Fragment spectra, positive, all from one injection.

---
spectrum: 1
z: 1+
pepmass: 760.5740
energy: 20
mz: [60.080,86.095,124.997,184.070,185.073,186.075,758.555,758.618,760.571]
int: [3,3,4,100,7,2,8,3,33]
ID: Composition C42H83NO8P+; not identified further. Class: Glycerophospholipids. Estimated probability 1.00. RT = 15.4 min.
Peaks: 124.997 C2H6O4P+

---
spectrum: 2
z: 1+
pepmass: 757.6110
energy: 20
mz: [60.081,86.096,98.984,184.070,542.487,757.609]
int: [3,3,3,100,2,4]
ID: C43H86N2O6P+; most likely C43H85N2O6P as [M+H]+. No structure assigned. Class: Sphingolipids. Estimated probability 0.98. RT = 15.4 min.
Peaks: 757.609 C43H86N2O6P+ precursor; 184.070 C5H15NO4P+

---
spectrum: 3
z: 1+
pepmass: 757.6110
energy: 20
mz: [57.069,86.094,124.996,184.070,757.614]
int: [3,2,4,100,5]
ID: C43H86N2O6P+; most likely C43H85N2O6P as [M+H]+. No structure assigned. Class: Sphingolipids. Estimated probability 0.99. RT = 15.4 min.
Peaks: 757.614 C43H86N2O6P+ precursor; 184.070 C5H15NO4P+; 124.996 C4HN2O3+

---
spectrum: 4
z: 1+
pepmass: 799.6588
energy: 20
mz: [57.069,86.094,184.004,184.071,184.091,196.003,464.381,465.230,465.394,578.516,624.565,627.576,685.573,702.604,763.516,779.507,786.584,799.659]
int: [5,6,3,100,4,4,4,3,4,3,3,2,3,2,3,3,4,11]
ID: Lipid SM 41:2;O2 (C46H91N2O6P, [M+H]+); chains and positions are not fixed. Estimated probability 0.95. RT = 15.4 min.
Peaks: 799.659 C46H92N2O6P+ precursor; 184.071 C5H15NO4P+; 57.069 C4H9+

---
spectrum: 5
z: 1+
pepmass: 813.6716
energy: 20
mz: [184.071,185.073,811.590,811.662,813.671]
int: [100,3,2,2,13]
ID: Lipid SM 42:2;O2 (C47H93N2O6P, [M+H]+); chains and positions are not fixed. Estimated probability 0.95. RT = 15.4 min.
Peaks: 813.671 C47H94N2O6P+ precursor; 184.071 C5H15NO4P+

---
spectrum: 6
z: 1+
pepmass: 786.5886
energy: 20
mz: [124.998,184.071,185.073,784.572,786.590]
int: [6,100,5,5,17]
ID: Composition C44H85NO8P+; not identified further. Class: Glycerophospholipids. Estimated probability 1.00. RT = 15.4 min.
Peaks: 786.590 C44H85NO8P+ precursor; 184.071 C5H15NO4P+; 124.998 C2H6O4P+

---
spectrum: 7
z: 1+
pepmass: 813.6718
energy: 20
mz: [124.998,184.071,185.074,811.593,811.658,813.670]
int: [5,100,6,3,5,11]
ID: Lipid SM 42:2;O2 (C47H93N2O6P, [M+H]+); chains and positions are not fixed. Estimated probability 0.95. RT = 15.4 min.
Peaks: 184.071 C5H15NO4P+

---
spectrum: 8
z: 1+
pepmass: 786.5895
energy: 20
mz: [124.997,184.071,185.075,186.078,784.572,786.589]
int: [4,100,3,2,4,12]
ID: Composition C44H85NO8P+; not identified further. Class: Glycerophospholipids. Estimated probability 1.00. RT = 15.4 min.
Peaks: 786.589 C44H85NO8P+ precursor; 184.071 C5H15NO4P+

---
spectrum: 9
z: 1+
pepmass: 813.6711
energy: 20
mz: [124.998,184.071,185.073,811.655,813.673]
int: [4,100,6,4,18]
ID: Lipid SM 42:2;O2 (C47H93N2O6P, [M+H]+); chains and positions are not fixed. Estimated probability 0.95. RT = 15.4 min.
Peaks: 813.673 C47H94N2O6P+ precursor; 184.071 C5H15NO4P+

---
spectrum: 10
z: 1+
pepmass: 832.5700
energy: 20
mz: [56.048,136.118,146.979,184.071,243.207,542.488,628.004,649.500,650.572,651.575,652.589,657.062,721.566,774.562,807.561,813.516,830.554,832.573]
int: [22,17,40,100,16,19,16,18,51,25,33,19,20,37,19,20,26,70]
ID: Composition C46H84NNaO8P+; not identified further. Class: Glycerophospholipids. This ion alone may not settle the call. Estimated probability 0.95. RT = 15.5 min.
Peaks: 832.573 C46H84NNaO8P+ precursor; 56.048 C3H6N+

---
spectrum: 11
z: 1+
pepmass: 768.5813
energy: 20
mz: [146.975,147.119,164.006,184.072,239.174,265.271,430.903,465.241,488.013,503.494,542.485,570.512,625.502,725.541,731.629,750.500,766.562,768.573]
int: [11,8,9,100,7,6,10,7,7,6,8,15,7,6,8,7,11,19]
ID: [M+H]+ of PC O-36:4, C44H82NO7P (rule-based lipid annotation). RT = 15.5 min.
Peaks: 725.541 C42H78O7P+ (C2H5N lost); 239.174 C11H28O3P+; 184.072 C5H15NO4P+

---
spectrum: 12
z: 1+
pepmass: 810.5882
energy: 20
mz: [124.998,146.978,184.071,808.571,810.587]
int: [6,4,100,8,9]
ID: C46H85NO8P+; most likely C46H84NO8P as [M+H]+. No structure assigned. Class: Glycerophospholipids. Estimated probability 0.93. RT = 15.5 min.
Peaks: 810.587 C46H85NO8P+ precursor; 184.071 C5H15NO4P+; 124.998 C2H6O4P+

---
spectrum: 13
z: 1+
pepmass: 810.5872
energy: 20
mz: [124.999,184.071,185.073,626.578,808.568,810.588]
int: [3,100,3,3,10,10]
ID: C46H85NO8P+; most likely C46H84NO8P as [M+H]+. No structure assigned. Class: Glycerophospholipids. Estimated probability 0.92. RT = 15.5 min.
Peaks: 810.588 C46H85NO8P+ precursor; 184.071 C5H15NO4P+

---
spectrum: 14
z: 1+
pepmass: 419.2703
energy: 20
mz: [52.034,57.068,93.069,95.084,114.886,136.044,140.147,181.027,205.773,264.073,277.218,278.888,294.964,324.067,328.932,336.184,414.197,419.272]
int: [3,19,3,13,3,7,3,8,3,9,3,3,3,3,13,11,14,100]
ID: No annotation. RT = 15.5 min

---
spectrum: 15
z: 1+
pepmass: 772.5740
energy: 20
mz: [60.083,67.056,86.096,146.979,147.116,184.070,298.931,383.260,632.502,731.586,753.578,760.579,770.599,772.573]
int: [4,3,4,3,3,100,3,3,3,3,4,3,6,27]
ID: C43H83NO8P+; most likely C43H82NO8P as [M+H]+. No structure assigned. Class: Glycerophospholipids. Estimated probability 0.95. RT = 15.6 min.
Peaks: 772.573 C43H83NO8P+ precursor; 184.070 C5H15NO4P+

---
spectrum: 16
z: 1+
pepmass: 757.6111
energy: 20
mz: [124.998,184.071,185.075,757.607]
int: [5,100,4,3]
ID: C43H86N2O6P+; most likely C43H85N2O6P as [M+H]+. No structure assigned. Class: Sphingolipids. Estimated probability 0.99. RT = 15.6 min.
Peaks: 184.071 C5H15NO4P+

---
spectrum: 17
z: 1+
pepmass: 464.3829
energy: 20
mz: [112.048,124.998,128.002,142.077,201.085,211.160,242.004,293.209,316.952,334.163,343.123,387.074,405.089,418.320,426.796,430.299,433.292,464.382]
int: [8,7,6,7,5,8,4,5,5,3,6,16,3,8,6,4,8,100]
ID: Unknown. RT = 15.6 min

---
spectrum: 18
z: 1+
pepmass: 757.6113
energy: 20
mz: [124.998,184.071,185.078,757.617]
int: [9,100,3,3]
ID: C43H86N2O6P+; most likely C43H85N2O6P as [M+H]+. No structure assigned. Class: Sphingolipids. Estimated probability 0.99. RT = 15.6 min.
Peaks: 757.617 C43H86N2O6P+ precursor; 184.071 C5H15NO4P+

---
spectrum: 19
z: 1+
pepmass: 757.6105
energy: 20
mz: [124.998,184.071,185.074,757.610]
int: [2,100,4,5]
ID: C43H86N2O6P+; most likely C43H85N2O6P as [M+H]+. No structure assigned. Class: Sphingolipids. Estimated probability 0.99. RT = 15.6 min.
Peaks: 757.610 C43H86N2O6P+ precursor; 184.071 C5H15NO4P+

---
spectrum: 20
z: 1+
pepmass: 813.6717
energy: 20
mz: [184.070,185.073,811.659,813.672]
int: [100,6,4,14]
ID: Lipid SM 42:2;O2 (C47H93N2O6P, [M+H]+); chains and positions are not fixed. Estimated probability 0.95. RT = 15.6 min.
Peaks: 813.672 C47H94N2O6P+ precursor; 184.070 C5H15NO4P+

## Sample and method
Sample origin: Homo sapiens
MS platform: Bruker TIMS tof MS
This injection: extract: untreated raw urine; material: urine; factor: Metabolite peak Area; chromatography: Reversed phase; Bruker Intensity Solo 1.8 C18-2 (2.1 × 100 mm 1.8 μm 90 Å); sample source: Urine
Study: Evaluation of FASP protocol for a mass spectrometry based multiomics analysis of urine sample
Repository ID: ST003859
